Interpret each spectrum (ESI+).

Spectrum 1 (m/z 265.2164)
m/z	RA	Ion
265.2162	100.0	C17H29O2+ (precursor)
241.9603	13.6
218.9449	16.9
177.0545	18.2
133.1013	14.4	C10H13+
109.1017	26.3	C8H13+
107.0861	15.2	C8H11+
99.0809	66.9	C6H11O+
95.0860	34.0	C7H11+
93.0705	30.5	C7H9+
91.0545	19.1	C7H7+
83.0500	20.6	C5H7O+
81.0707	38.7	C6H9+
79.0549	21.4	C6H7+
71.0863	91.7	C5H11+
69.0706	14.9	C5H9+
67.0552	53.2	C5H7+
55.0551	14.0	C4H7+
What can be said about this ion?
Composition C17H29O2+; not identified further. CE 27.5.

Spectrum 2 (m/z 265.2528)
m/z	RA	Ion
265.2519	100.0	C18H33O+ (precursor)
212.9583	53.3
153.1095	51.8
97.1021	70.4	C7H13+
95.0860	63.7	C7H11+
81.0706	79.0	C6H9+
69.0706	82.5	C5H9+
67.0551	62.5	C5H7+
55.0553	67.9	C4H7+
Best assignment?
Composition C18H33O+; not identified further. CE 27.5.

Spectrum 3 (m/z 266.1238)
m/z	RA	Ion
266.1238	21.2	C10H20NO7+ (precursor)
248.1129	100.0	C10H18NO6+
230.1025	25.2	C10H16NO5+
212.0918	5.0	C10H14NO4+
194.0816	4.9	C10H12NO3+
182.0814	13.3	C9H12NO3+
144.0653	3.7	C6H10NO3+
136.0620	6.8
128.0706	8.0	C6H10NO2+
127.0393	3.2	C6H7O3+
116.0710	15.4	C5H10NO2+
109.0289	3.5	C6H5O2+
104.0713	6.6	C4H10NO2+
98.0606	30.1	C5H8NO+
97.0290	10.4	C5H5O2+
87.0448	19.7
86.0608	15.9	C4H8NO+
69.0344	4.4
Identity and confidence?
Level 3: related to the [M+H]+ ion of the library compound, O=CC(NCC(O)CO)C(O)C(O)C(O)CO, with +C (+12.0000 Da). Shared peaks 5, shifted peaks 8. So [M+H]+ of C10H19NO7. The formula is firmer than the structure. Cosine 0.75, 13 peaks. CE 27.5.

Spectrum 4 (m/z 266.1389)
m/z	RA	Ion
266.1380	11.5	C14H20NO4+ (precursor)
207.0654	100.0	C11H11O4+
178.0579	4.2
177.0549	2.5
163.0390	20.6	C9H7O3+
Best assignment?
Composition C14H20NO4+; not identified further. Likely class: Cinnamic acids and derivatives. CE 27.5.

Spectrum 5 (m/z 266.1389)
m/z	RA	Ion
266.1387	11.7	C14H20NO4+ (precursor)
207.0653	100.0	C11H11O4+
163.0390	23.6	C9H7O3+
Annotation?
Composition C14H20NO4+; not identified further. CE 27.5.

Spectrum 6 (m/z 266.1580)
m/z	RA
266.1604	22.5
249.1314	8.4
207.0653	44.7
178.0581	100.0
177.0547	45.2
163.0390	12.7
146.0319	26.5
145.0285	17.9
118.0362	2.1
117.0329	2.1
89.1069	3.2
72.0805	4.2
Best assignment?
No annotation. CE 27.5.

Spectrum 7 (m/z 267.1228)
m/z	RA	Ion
267.1225	40.5	C14H19O5+ (precursor)
225.0755	6.4
181.0494	5.3
161.0803	3.5
159.0802	4.4
153.0547	4.9
121.0648	3.3	C8H9O+
107.0496	100.0	C7H7O+
101.0602	5.1	C5H9O2+
83.0499	12.3	C5H7O+
71.0500	10.5	C4H7O+
What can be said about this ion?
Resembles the [M+H-H2O]+ spectrum of Phomopsolid B (CC=C(C)C(=O)OC1C=CC(=O)OC1C=CC(O)C(C)O, m/z 279.1227); the precursor differs by -C. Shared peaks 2, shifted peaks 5. That gives C14H19O5+. The formula is firmer than the structure. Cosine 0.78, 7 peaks. CE 27.5.

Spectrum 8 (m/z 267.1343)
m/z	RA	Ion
267.1343	12.4	C13H19N2O4+ (precursor)
250.1080	3.1	C13H16NO4+
249.1233	22.8
220.0969	14.6	C12H14NO3+
178.1343	2.1
163.0391	100.0	C9H7O3+
145.0286	6.3	C9H5O2+
135.0443	4.3	C8H7O2+
105.1028	18.4	C4H13N2O+
88.0764	25.0	C4H10NO+
72.0816	3.7	C4H10N+
70.0660	11.8	C4H8N+
What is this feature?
Level 3: related to the [M+H]+ ion of Caffeoyl putrescin, NCCCCNC(=O)C=Cc1ccc(O)c(O)c1, with +O (+15.9949 Da). (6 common, 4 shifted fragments) So [M+H]+ of C13H18N2O4. The link is tentative. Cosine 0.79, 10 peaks. CE 27.5.

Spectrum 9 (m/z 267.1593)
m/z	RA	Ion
267.1588	100.0	C15H23O4+ (precursor)
165.1272	17.3	C11H17O+
147.1170	52.0	C11H15+
133.1012	10.0	C10H13+
123.1173	21.8	C9H15+
121.1015	13.7	C9H13+
119.0859	22.5	C9H11+
107.0860	12.9	C8H11+
105.0704	29.7	C8H9+
95.0862	22.7	C7H11+
93.0705	16.1	C7H9+
91.0549	22.3	C7H7+
81.0707	71.6	C6H9+
79.0551	19.8	C6H7+
69.0707	10.4	C5H9+
67.0552	29.3	C5H7+
57.0345	10.0	C3H5O+
55.0553	8.9	C4H7+
Best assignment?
Composition C15H23O4+; not identified further. CE 27.5.

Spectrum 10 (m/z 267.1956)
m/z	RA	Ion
267.1949	72.4	C16H27O3+ (precursor)
249.1839	64.3
225.0754	46.7
181.0501	36.4
153.0548	63.8	C8H9O3+
137.0963	50.0	C9H13O+
119.0860	36.3	C9H11+
111.0804	68.1	C7H11O+
109.1015	40.7	C8H13+
97.0651	37.8	C6H9O+
95.0861	87.9	C7H11+
83.0861	65.8	C6H11+
81.0707	100.0	C6H9+
79.0551	46.5	C6H7+
67.0550	52.6	C5H7+
57.0708	39.7	C4H9+
55.0552	48.5	C4H7+
55.0188	44.1	C3H3O+
Which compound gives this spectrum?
Composition C16H27O3+; not identified further. CE 27.5.

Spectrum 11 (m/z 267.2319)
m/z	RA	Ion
267.2320	45.6	C17H31O2+ (precursor)
231.2108	19.8	C17H27+
133.1014	21.9	C10H13+
121.1014	100.0	C9H13+
119.0859	11.1	C9H11+
113.0964	82.7	C7H13O+
109.1015	26.6	C8H13+
105.0703	11.4	C8H9+
97.0654	16.9	C6H9O+
95.0862	42.3	C7H11+
93.0705	53.9	C7H9+
91.0547	12.1	C7H7+
85.1019	95.5	C6H13+
81.0706	33.6	C6H9+
79.0550	38.6	C6H7+
69.0706	10.5	C5H9+
67.0551	36.9	C5H7+
57.0709	39.3	C4H9+
What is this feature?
Composition C17H31O2+; not identified further. CE 27.5.

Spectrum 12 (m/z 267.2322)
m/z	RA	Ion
267.2329	29.9	C17H31O2+ (precursor)
249.1854	9.4
147.1169	19.0
133.1013	21.7	C10H13+
121.1016	87.5	C9H13+
119.0859	9.7	C9H11+
113.0966	80.4	C7H13O+
109.1017	21.0	C8H13+
97.0651	23.4	C6H9O+
95.0861	68.0	C7H11+
93.0705	58.6	C7H9+
91.0549	8.0	C7H7+
85.1019	100.0	C6H13+
81.0708	33.4	C6H9+
79.0550	35.8	C6H7+
69.0707	8.6	C5H9+
67.0551	30.6	C5H7+
57.0708	31.0	C4H9+
What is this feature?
Composition C17H31O2+; not identified further. CE 27.5.

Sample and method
Study organism: Selaginella moellendorffii
MS platform: Q Exactive
Project: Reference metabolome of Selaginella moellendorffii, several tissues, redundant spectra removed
